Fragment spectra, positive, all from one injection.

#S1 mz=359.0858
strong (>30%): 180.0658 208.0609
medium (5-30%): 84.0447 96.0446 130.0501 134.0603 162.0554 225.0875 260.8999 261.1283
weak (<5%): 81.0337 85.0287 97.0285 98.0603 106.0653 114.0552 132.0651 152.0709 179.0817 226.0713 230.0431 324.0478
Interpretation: Likely formula C10H19N2O10P ([M+H]+, ion C10H20N2O10P+). Likely class: Carboxylic acids and derivatives. tR 3.6 min.
Ranked candidates for C10H19N2O10P [M+H]+: 21% NC(=O)CCC(NCC(=O)C(O)C(O)COP(=O)(O)O)C(=O)O (in silico); 5% NC(=O)CCC(NC1OC(COP(=O)(O)O)C(O)C1O)C(=O)O; 74% none of these
Assigned peaks: 84.0447: C4H6NO+; 96.0446: C5H6NO+; 130.0501: C5H8NO3+; 134.0603: C8H8NO+; 152.0709: C8H10NO2+; 162.0554: C9H8NO2+ loss of CH12NO8P; 180.0658: C9H10NO3+ loss of CH10NO7P

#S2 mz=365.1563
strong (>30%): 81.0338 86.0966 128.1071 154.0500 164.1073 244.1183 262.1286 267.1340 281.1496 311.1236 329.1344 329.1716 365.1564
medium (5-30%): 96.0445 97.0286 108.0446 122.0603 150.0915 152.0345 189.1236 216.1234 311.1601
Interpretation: Likely formula C14H24N2O9 ([M+H]+, ion C14H25N2O9+). Likely class: Carboxylic acids and derivatives. tR 4.4 min.
Ranked candidates for C14H24N2O9 [M+H]+: 15% CC(C)CC(NC(=O)C1OC(O)C(O)C(O)C1O)C(=O)NCC(=O)O (in silico); 85% none of these
Assigned peaks: 81.0338: C5H5O+; 86.0966: C5H12N+; 96.0445: C5H6NO+; 97.0286: C5H5O2+; 108.0446: C6H6NO+; 122.0603: C7H8NO+; 128.1071: C7H14NO+; 150.0915: C9H12NO+; 152.0345: C7H6NO3+; 154.0500: C7H8NO3+; 164.1073: C10H14NO+; 189.1236: C8H17N2O3+ loss of C6H8O6; 216.1234: C10H18NO4+ loss of C4H7NO5; 244.1183: C11H18NO5+ loss of C3H7NO4; 262.1286: C11H20NO6+ loss of C3H5NO3; 267.1340: C13H19N2O4+ loss of CH6O5; 311.1236: C14H19N2O6+ loss of 3 H2O; 329.1344: C14H21N2O7+ loss of 2 H2O; 365.1564: C14H25N2O9+ (precursor)

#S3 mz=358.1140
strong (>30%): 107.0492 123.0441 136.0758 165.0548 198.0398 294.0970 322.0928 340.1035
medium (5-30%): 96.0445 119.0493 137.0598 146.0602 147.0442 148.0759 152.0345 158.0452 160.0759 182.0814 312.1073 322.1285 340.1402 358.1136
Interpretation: Likely formula C15H19NO9 ([M+H]+, ion C15H20NO9+). Likely class: Carboxylic acids and derivatives. tR 5.1 min.
Ranked candidates for C15H19NO9 [M+H]+: 17% O=C(O)C(Cc1ccc(O)cc1)NC(=O)C1OC(O)C(O)C(O)C1O (in silico); 83% none of these
Assigned peaks: 96.0445: C5H6NO+; 107.0492: C7H7O+; 119.0493: C8H7O+; 123.0441: C7H7O2+; 136.0758: C8H10NO+; 137.0598: C8H9O2+; 146.0602: C9H8NO+; 147.0442: C9H7O2+; 148.0759: C9H10NO+; 152.0345: C7H6NO3+; 158.0452: C6H8NO4+; 160.0759: C10H10NO+ loss of C5H10O8; 165.0548: C9H9O3+ loss of C6H11NO6; 182.0814: C9H12NO3+ loss of C6H8O6; 198.0398: C8H8NO5+ loss of C7H12O4; 294.0970: C14H16NO6+ loss of CH2O2 + H2O; 312.1073: C14H18NO7+ loss of CH2O2; 322.0928: C15H16NO7+ loss of 2 H2O; 340.1035: C15H18NO8+ loss of H2O; 358.1136: C15H20NO9+ (precursor)

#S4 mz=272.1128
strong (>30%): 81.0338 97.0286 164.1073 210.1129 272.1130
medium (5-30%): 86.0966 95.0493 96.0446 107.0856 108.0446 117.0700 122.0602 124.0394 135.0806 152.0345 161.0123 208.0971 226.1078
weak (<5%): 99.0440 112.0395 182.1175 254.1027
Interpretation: The ion is C12H18NO6+. tR 5.4 min.
Assigned peaks: 81.0338: C5H5O+ loss of C7H13NO5; 86.0966: C5H12N+ loss of C7H6O6; 95.0493: C6H7O+ loss of C6H11NO5; 96.0446: C5H6NO+ loss of C7H12O5; 97.0286: C5H5O2+ loss of C7H13NO4; 107.0856: C8H11+ loss of C4H7NO6; 108.0446: C6H6NO+ loss of C6H12O5; 112.0395: C5H6NO2+ loss of C7H12O4; 117.0700: C9H9+ loss of C3H9NO6; 122.0602: C7H8NO+ loss of C5H10O5; 124.0394: C6H6NO2+ loss of C6H12O4; 135.0806: C9H11O+ loss of C3H7NO5; 152.0345: C7H6NO3+ loss of C5H12O3; 164.1073: C10H14NO+ loss of C2H4O5; 208.0971: C11H14NO3+ loss of CH2O2 + H2O; 210.1129: C11H16NO3+ loss of CH2O3; 226.1078: C11H16NO4+ loss of CH2O2; 254.1027: C12H16NO5+ loss of H2O; 272.1130: C12H18NO6+ (precursor)

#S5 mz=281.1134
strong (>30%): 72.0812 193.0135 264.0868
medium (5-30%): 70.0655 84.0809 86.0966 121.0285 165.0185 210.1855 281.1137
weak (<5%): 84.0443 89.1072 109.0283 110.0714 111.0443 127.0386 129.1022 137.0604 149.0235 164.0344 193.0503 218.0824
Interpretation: Likely formula C13H16N2O5 ([M+H]+, ion C13H17N2O5+). Likely class: Benzene and substituted derivatives. tR 7.3 min.
Ranked candidates for C13H16N2O5 [M+H]+: 15% NCCCCNC(=O)c1cc(C(=O)O)cc(C(=O)O)c1 (in silico); 3% NCCCCNC(=O)c1c(O)cc(=O)c(O)cc1C=O (in silico); 82% none of these
Assigned peaks: 70.0655: C4H8N+; 72.0812: C4H10N+; 84.0809: C5H10N+ loss of C8H7NO5; 86.0966: C5H12N+ loss of C8H5NO5; 121.0285: C7H5O2+ loss of C6H12N2O3; 165.0185: C8H5O4+ loss of C5H12N2O; 193.0135: C9H5O5+ loss of C4H12N2; 264.0868: C13H14NO5+ loss of NH3; 281.1137: C13H17N2O5+ (precursor)

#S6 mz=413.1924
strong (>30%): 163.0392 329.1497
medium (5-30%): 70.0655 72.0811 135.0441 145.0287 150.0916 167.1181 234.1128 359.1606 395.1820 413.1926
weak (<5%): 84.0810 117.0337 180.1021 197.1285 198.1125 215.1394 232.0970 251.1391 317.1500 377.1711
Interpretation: Likely formula C19H28N2O8 ([M+H]+, ion C19H29N2O8+). tR 7.4 min.
Ranked candidates for C19H28N2O8 [M+H]+: 17% O=C(C=Cc1ccc(O)c(O)c1)NCCCCNCC(=O)C(O)C(O)C(O)CO (in silico); 83% none of these
Assigned peaks: 70.0655: C4H8N+; 72.0811: C4H10N+; 135.0441: C8H7O2+; 145.0287: C9H5O2+; 150.0916: C9H12NO+; 163.0392: C9H7O3+; 167.1181: C9H15N2O+; 234.1128: C13H16NO3+ loss of C6H13NO5; 329.1497: C18H21N2O4+ loss of CH8O4; 359.1606: C19H23N2O5+ loss of 3 H2O; 377.1711: C19H25N2O6+ loss of 2 H2O; 395.1820: C19H27N2O7+ loss of H2O; 413.1926: C19H29N2O8+ (precursor)

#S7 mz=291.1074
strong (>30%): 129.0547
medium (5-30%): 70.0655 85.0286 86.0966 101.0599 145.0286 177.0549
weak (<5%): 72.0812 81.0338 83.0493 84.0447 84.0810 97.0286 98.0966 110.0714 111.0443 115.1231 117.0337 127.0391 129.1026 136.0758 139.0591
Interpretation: Likely formula C12H18O8 ([M+H]+, ion C12H19O8+). Likely class: Organooxygen compounds. tR 7.4 min.
Ranked candidates for C12H18O8 [M+H]+: 50% 2,5-dimethyl-4-hydroxy-3(2H)-furanone beta-glucopyranoside, CC1=C(OC2OC(CO)C(O)C(O)C2O)C(=O)C(C)O1; 7% CC1=C(OC2OC(CO)C(O)C(O)C2O)C(=O)OC1C; 4% CC1=C(OC2OC(CO)C(O)C(O)C2O)OC(C)C1=O; 39% none of these
Assigned peaks: 85.0286: C4H5O2+; 101.0599: C5H9O2+ loss of C7H10O6; 129.0547: C6H9O3+ loss of C6H10O5; 145.0286: C9H5O2+ loss of C3H14O6; 177.0549: C10H9O3+ loss of C2H10O5

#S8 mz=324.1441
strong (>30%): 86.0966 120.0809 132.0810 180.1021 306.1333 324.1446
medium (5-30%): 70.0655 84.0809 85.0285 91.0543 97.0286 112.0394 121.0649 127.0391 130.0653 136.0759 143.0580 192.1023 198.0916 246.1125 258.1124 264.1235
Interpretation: The ion is C16H22NO6+. tR 7.6 min.
Assigned peaks: 70.0655: C4H8N+; 84.0809: C5H10N+; 85.0285: C4H5O2+; 86.0966: C5H12N+; 91.0543: C7H7+; 97.0286: C5H5O2+; 112.0394: C5H6NO2+; 120.0809: C8H10N+; 121.0649: C8H9O+; 127.0391: C6H7O3+ loss of C10H15NO3; 130.0653: C9H8N+ loss of C7H14O6; 132.0810: C9H10N+ loss of C7H12O6; 136.0759: C8H10NO+ loss of C8H12O5; 180.1021: C10H14NO2+ loss of C6H8O4; 192.1023: C11H14NO2+ loss of C5H8O4; 198.0916: C13H12NO+ loss of C3H10O5; 246.1125: C14H16NO3+ loss of C2H6O3; 258.1124: C15H16NO3+ loss of CH6O3; 264.1235: C14H18NO4+ loss of C2H4O2; 306.1333: C16H20NO5+ loss of H2O; 324.1446: C16H22NO6+ (precursor)

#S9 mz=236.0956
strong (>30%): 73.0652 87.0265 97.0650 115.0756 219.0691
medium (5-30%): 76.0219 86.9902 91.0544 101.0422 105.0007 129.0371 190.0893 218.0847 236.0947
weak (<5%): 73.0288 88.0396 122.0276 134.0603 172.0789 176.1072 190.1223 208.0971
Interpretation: The ion is C9H18NO4S+. Likely class: Carboxylic acids and derivatives. tR 7.9 min.
Assigned peaks: 73.0652: C4H9O+ loss of C5H9NO3S; 76.0219: C2H6NS+ loss of C7H12O4; 86.9902: C3H3OS+ loss of C6H15NO3; 87.0265: C4H7S+ loss of C5H11NO4; 91.0544: C7H7+ loss of C2H11NO4S; 97.0650: C6H9O+ loss of C3H9NO3S; 101.0422: C5H9S+ loss of C4H9NO4; 105.0007: C3H5O2S+ loss of C6H13NO2; 115.0756: C6H11O2+ loss of C3H7NO2S; 129.0371: C6H9OS+ loss of C3H9NO3; 190.0893: C8H16NO2S+ loss of CH2O2; 218.0847: C9H16NO3S+ loss of H2O; 219.0691: C9H15O4S+ loss of NH3; 236.0947: C9H18NO4S+ (precursor)

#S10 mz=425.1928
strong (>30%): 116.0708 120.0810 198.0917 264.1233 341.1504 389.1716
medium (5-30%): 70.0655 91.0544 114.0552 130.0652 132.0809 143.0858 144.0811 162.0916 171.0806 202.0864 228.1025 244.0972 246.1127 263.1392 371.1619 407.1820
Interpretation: Likely formula C20H28N2O8 ([M+H]+, ion C20H29N2O8+). Likely class: Carboxylic acids and derivatives. tR 7.9 min.
Ranked candidates for C20H28N2O8 [M+H]+: 13% O=C(CNC(Cc1ccccc1)C(=O)N1CCCC1C(=O)O)C(O)C(O)C(O)CO (in silico); 4% O=C(O)C1CCCN1C(=O)C(Cc1ccccc1)NCC1(O)OC(CO)C(O)C1O (in silico); 83% none of these
Assigned peaks: 70.0655: C4H8N+; 91.0544: C7H7+; 114.0552: C5H8NO2+; 116.0708: C5H10NO2+; 120.0810: C8H10N+; 130.0652: C9H8N+; 132.0809: C9H10N+; 143.0858: C11H11+; 144.0811: C10H10N+; 162.0916: C10H12NO+; 171.0806: C12H11O+; 198.0917: C13H12NO+; 202.0864: C12H12NO2+; 228.1025: C14H14NO2+ loss of C6H15NO6; 244.0972: C14H14NO3+ loss of C6H15NO5; 246.1127: C14H16NO3+ loss of C6H13NO5; 263.1392: C14H19N2O3+ loss of C6H10O5; 264.1233: C14H18NO4+ loss of C6H11NO4; 341.1504: C19H21N2O4+ loss of CH8O4; 371.1619: C20H23N2O5+ loss of 3 H2O; 389.1716: C20H25N2O6+ loss of 2 H2O; 407.1820: C20H27N2O7+ loss of H2O

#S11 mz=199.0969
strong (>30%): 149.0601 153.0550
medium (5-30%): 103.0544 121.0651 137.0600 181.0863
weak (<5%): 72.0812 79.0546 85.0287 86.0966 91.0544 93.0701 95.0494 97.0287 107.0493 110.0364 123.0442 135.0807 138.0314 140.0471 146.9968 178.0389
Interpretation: Likely formula C10H14O4 ([M+H]+, ion C10H15O4+). Likely class: Phenols. tR 8.0 min.
Assigned peaks: 93.0701: C7H9+ loss of C3H6O4; 103.0544: C8H7+ loss of C2H8O4; 121.0651: C8H9O+ loss of C2H6O3; 137.0600: C8H9O2+ loss of C2H6O2; 149.0601: C9H9O2+ loss of CH6O2; 153.0550: C8H9O3+ loss of C2H6O; 181.0863: C10H13O3+ loss of H2O

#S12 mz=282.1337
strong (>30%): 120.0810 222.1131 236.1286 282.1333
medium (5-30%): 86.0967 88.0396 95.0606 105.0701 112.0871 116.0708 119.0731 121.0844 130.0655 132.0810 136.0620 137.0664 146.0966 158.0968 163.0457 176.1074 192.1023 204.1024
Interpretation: Likely formula C14H19NO5 ([M+H]+, ion C14H20NO5+). Likely class: Carboxylic acids and derivatives. tR 8.0 min.
Assigned peaks: 86.0967: C5H12N+ loss of C9H8O5; 88.0396: C3H6NO2+ loss of C11H14O3; 105.0701: C8H9+ loss of C6H11NO5; 116.0708: C5H10NO2+ loss of C9H10O3; 119.0731: C8H9N+•; 120.0810: C8H10N+ loss of C6H10O5; 130.0655: C9H8N+ loss of C5H12O5; 132.0810: C9H10N+ loss of C5H10O5; 146.0966: C10H12N+ loss of C4H8O5; 158.0968: C11H12N+ loss of C3H8O5; 176.1074: C11H14NO+ loss of C3H6O4; 192.1023: C11H14NO2+ loss of C3H6O3; 204.1024: C12H14NO2+ loss of C2H6O3; 222.1131: C12H16NO3+ loss of C2H4O2; 236.1286: C13H18NO3+ loss of CH2O2; 282.1333: C14H20NO5+ (precursor)

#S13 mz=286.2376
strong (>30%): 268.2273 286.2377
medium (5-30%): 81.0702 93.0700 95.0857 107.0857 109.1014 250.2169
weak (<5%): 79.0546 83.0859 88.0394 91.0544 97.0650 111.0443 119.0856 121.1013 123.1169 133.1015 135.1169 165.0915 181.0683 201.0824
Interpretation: Likely formula C16H31NO3 ([M+H]+, ion C16H32NO3+). tR 8.3 min.
Assigned peaks: 79.0546: C6H7+; 81.0702: C6H9+; 93.0700: C7H9+ loss of C9H23NO3; 95.0857: C7H11+ loss of C9H21NO3; 107.0857: C8H11+ loss of C8H21NO3; 109.1014: C8H13+ loss of C8H19NO3; 121.1013: C9H13+ loss of C7H19NO3; 250.2169: C16H28NO+ loss of 2 H2O; 268.2273: C16H30NO2+ loss of H2O; 286.2377: C16H32NO3+ (precursor)

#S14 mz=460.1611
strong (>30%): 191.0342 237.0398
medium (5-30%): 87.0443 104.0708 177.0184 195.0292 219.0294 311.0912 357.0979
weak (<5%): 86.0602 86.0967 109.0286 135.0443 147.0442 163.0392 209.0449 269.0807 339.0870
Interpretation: The ion is C23H26NO9+. tR 8.3 min.
Assigned peaks: 87.0443: C4H7O2+; 104.0708: C4H10NO2+; 163.0392: C9H7O3+; 177.0184: C9H5O4+; 191.0342: C10H7O4+; 195.0292: C9H7O5+; 209.0449: C10H9O5+; 219.0294: C11H7O5+; 237.0398: C11H9O6+; 311.0912: C18H15O5+ loss of C5H11NO4; 339.0870: C19H15O6+ loss of C4H11NO3; 357.0979: C19H17O7+ loss of C4H9NO2

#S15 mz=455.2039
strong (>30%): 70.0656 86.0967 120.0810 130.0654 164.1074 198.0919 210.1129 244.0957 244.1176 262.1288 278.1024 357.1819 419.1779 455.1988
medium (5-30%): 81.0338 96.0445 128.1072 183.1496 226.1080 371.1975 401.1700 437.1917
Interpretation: Likely formula C21H30N2O9 ([M+H]+, ion C21H31N2O9+). Likely class: Carboxylic acids and derivatives. tR 8.4 min.
Assigned peaks: 70.0656: C4H8N+; 81.0338: C5H5O+; 86.0967: C5H12N+; 96.0445: C5H6NO+; 120.0810: C8H10N+; 128.1072: C7H14NO+; 130.0654: C9H8N+; 164.1074: C10H14NO+; 183.1496: C10H19N2O+; 198.0919: C13H12NO+; 210.1129: C11H16NO3+; 226.1080: C11H16NO4+; 244.1176: C11H18NO5+; 262.1288: C11H20NO6+ loss of C10H11NO3; 278.1024: C14H16NO5+ loss of C7H15NO4; 357.1819: C20H25N2O4+ loss of CH6O5; 401.1700: C21H25N2O6+ loss of 3 H2O; 437.1917: C21H29N2O8+ loss of H2O; 455.1988: C21H31N2O9+ (precursor)

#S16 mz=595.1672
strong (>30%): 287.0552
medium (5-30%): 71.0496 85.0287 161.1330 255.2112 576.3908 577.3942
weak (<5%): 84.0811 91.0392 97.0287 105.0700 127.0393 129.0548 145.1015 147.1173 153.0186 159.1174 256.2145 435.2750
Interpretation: C27H30O15, seen as [M+H]+. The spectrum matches kaempferol-3-O-rutinoside, CC1OC(OCC2OC(Oc3c(-c4ccc(O)cc4)oc4cc(O)cc(O)c4c3=O)C(O)C(O)C2O)C(O)C(O)C1O (MSI level 2). Alternative with the same formula: Kaempferol-3-O-glucoside-3''-rhamnoside (CC1OC(OC2C(O)C(CO)OC(Oc3c(-c4ccc(O)cc4)oc4cc(O)cc(O)c4c3=O)C2O)C(O)C(O)C1O). Class: Phenylpropanoids and polyketides / Flavonoids. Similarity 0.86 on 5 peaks. tR 8.4 min.
Assigned peaks: 71.0496: C4H7O+; 85.0287: C4H5O2+; 97.0287: C5H5O2+; 127.0393: C6H7O3+; 129.0548: C6H9O3+; 287.0552: C15H11O6+

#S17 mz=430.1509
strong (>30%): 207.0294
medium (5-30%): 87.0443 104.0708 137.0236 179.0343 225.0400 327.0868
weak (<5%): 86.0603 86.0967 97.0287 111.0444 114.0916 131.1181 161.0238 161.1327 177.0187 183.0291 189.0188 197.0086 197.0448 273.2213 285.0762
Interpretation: Likely formula C22H23NO8 ([M+H]+, ion C22H24NO8+). tR 8.4 min.
Assigned peaks: 87.0443: C4H7O2+; 104.0708: C4H10NO2+; 137.0236: C7H5O3+; 179.0343: C9H7O4+; 197.0086: C8H5O6+; 207.0294: C10H7O5+; 225.0400: C10H9O6+; 327.0868: C18H15O6+ loss of C4H9NO2

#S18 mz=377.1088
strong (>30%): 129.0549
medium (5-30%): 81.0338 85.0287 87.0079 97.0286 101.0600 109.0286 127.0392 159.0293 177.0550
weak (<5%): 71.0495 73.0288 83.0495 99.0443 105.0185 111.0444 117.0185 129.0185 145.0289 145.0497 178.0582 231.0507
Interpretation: The ion is C15H21O11+. tR 8.5 min.
Assigned peaks: 81.0338: C5H5O+; 85.0287: C4H5O2+; 87.0079: C3H3O3+; 97.0286: C5H5O2+; 99.0443: C5H7O2+; 101.0600: C5H9O2+; 105.0185: C3H5O4+; 109.0286: C6H5O2+; 127.0392: C6H7O3+; 129.0549: C6H9O3+; 145.0497: C6H9O4+; 159.0293: C6H7O5+; 177.0550: C10H9O3+

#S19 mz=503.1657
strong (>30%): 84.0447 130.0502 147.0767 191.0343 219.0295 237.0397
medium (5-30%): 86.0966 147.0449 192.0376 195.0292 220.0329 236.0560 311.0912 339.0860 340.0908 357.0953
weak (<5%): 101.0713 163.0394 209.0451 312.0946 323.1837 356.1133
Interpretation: Likely formula C24H26N2O10 ([M+H]+, ion C24H27N2O10+). tR 8.5 min.
Assigned peaks: 84.0447: C4H6NO+; 86.0966: C5H12N+; 130.0502: C5H8NO3+; 147.0449: C9H7O2+; 147.0767: C5H11N2O3+; 163.0394: C9H7O3+; 191.0343: C10H7O4+; 195.0292: C9H7O5+; 219.0295: C11H7O5+; 236.0560: C11H10NO5+; 237.0397: C11H9O6+; 311.0912: C18H15O5+ loss of C6H12N2O5; 339.0860: C19H15O6+ loss of C5H12N2O4

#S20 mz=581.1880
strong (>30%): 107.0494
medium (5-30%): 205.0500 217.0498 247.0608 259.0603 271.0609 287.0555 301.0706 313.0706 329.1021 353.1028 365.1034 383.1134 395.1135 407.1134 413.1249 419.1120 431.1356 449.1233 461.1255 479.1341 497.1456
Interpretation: Likely formula C27H32O14 ([M+H]+, ion C27H33O14+). tR 8.5 min.
Ranked candidates for C27H34O15 [M+H-H2O]+: 10% Phloretin + C-Hex, C-Hex, O=C(CCc1ccc(O)cc1)c1c(O)c(C2OC(CO)C(O)C(O)C2O)c(O)c(C2OC(CO)C(O)C(O)C2O)c1O; 90% none of these
Assigned peaks: 107.0494: C7H7O+; 205.0500: C11H9O4+; 217.0498: C12H9O4+; 247.0608: C13H11O5+; 259.0603: C14H11O5+; 271.0609: C15H11O5+; 287.0555: C15H11O6+; 301.0706: C16H13O6+; 313.0706: C17H13O6+; 329.1021: C18H17O6+; 353.1028: C20H17O6+; 383.1134: C21H19O7+ loss of C6H14O7; 413.1249: C22H21O8+ loss of C5H12O6; 419.1120: C24H19O7+ loss of C3H14O7; 431.1356: C22H23O9+ loss of C5H10O5; 449.1233: C25H21O8+ loss of C2H12O6; 461.1255: C26H21O8+ loss of CH12O6; 479.1341: C26H23O9+ loss of CH10O5; 497.1456: C26H25O10+ loss of CH8O4

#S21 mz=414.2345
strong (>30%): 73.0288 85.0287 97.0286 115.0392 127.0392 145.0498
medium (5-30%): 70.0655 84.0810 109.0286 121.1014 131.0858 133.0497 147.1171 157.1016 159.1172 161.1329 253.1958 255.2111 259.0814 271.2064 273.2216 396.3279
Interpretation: The ion is C17H36NO10+. Likely class: Fatty Acyls. tR 8.5 min.
Assigned peaks: 73.0288: C3H5O2+; 85.0287: C4H5O2+; 97.0286: C5H5O2+; 109.0286: C6H5O2+; 115.0392: C5H7O3+; 121.1014: C9H13+; 127.0392: C6H7O3+; 131.0858: C10H11+; 133.0497: C5H9O4+; 145.0498: C6H9O4+; 147.1171: C11H15+; 157.1016: C12H13+; 159.1172: C12H15+; 161.1329: C12H17+

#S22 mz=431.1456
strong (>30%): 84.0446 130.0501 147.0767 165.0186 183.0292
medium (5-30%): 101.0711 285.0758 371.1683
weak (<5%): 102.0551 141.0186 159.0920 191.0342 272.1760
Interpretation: Likely formula C21H22N2O8 ([M+H]+, ion C21H23N2O8+). tR 8.6 min.
Assigned peaks: 84.0446: C4H6NO+; 101.0711: C4H9N2O+; 130.0501: C5H8NO3+; 147.0767: C5H11N2O3+; 165.0186: C8H5O4+; 183.0292: C8H7O5+; 285.0758: C16H13O5+ loss of C5H10N2O3

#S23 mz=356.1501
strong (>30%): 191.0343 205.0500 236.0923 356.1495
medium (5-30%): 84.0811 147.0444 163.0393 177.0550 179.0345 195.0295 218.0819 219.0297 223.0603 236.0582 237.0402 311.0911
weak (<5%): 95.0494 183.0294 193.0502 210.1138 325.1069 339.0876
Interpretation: Likely formula C20H21NO5 ([M+H]+, ion C20H22NO5+). Likely class: Flavonoids. tR 8.6 min.
Ranked candidates for C20H21NO5 [M+H]+: 12% CN1CCCC1c1c(O)cc2c(c1O)C(=O)CC(c1ccc(O)cc1)O2 (in silico); 88% none of these
Assigned peaks: 84.0811: C5H10N+; 147.0444: C9H7O2+; 163.0393: C9H7O3+ loss of C11H15NO2; 177.0550: C10H9O3+ loss of C10H13NO2; 179.0345: C9H7O4+ loss of C11H15NO; 191.0343: C10H7O4+ loss of C10H15NO; 195.0295: C9H7O5+ loss of C11H15N; 205.0500: C11H9O4+ loss of C9H13NO; 218.0819: C12H12NO3+ loss of C8H10O2; 219.0297: C11H7O5+ loss of C9H15N; 223.0603: C11H11O5+ loss of C9H11N; 236.0923: C12H14NO4+ loss of C8H8O; 311.0911: C18H15O5+ loss of C2H7N; 356.1495: C20H22NO5+ (precursor)

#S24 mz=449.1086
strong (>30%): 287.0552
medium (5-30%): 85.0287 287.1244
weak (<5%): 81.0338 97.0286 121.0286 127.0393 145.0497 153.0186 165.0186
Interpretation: Level 2: Kaempferol-3-O-glucoside | C21H20O11 | [M+H]+ | O=c1c(OC2OC(CO)C(O)C(O)C2O)c(-c2ccc(O)cc2)oc2cc(O)cc(O)c12 Could also be Kaempferol-4'-glucoside (O=c1c(O)c(-c2ccc(OC3OC(CO)C(O)C(O)C3O)cc2)oc2cc(O)cc(O)c12). Belongs to Flavonoids. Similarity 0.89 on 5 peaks. tR 8.6 min.
Assigned peaks: 85.0287: C4H5O2+; 97.0286: C5H5O2+; 121.0286: C7H5O2+; 127.0393: C6H7O3+; 145.0497: C6H9O4+; 153.0186: C7H5O4+; 165.0186: C8H5O4+; 287.0552: C15H11O6+ loss of C6H10O5

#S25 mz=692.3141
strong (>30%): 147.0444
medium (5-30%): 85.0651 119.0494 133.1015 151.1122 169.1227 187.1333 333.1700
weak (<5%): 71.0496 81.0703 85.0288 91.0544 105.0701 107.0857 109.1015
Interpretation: Likely formula C31H46O16 ([M+NH4]+, ion C31H50NO16+). tR 8.6 min.
Assigned peaks: 85.0651: C5H9O+; 119.0494: C8H7O+; 133.1015: C10H13+; 147.0444: C9H7O2+; 151.1122: C10H15O+; 169.1227: C10H17O2+; 187.1333: C10H19O3+; 333.1700: C19H25O5+

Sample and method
Source: Solanum lycopersicum
Instrument: Q Exactive
Material: Core
Method: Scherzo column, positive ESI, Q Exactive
Extract: methanol-water (1:1)
Dataset: Tomato Endophyte Positive Mode
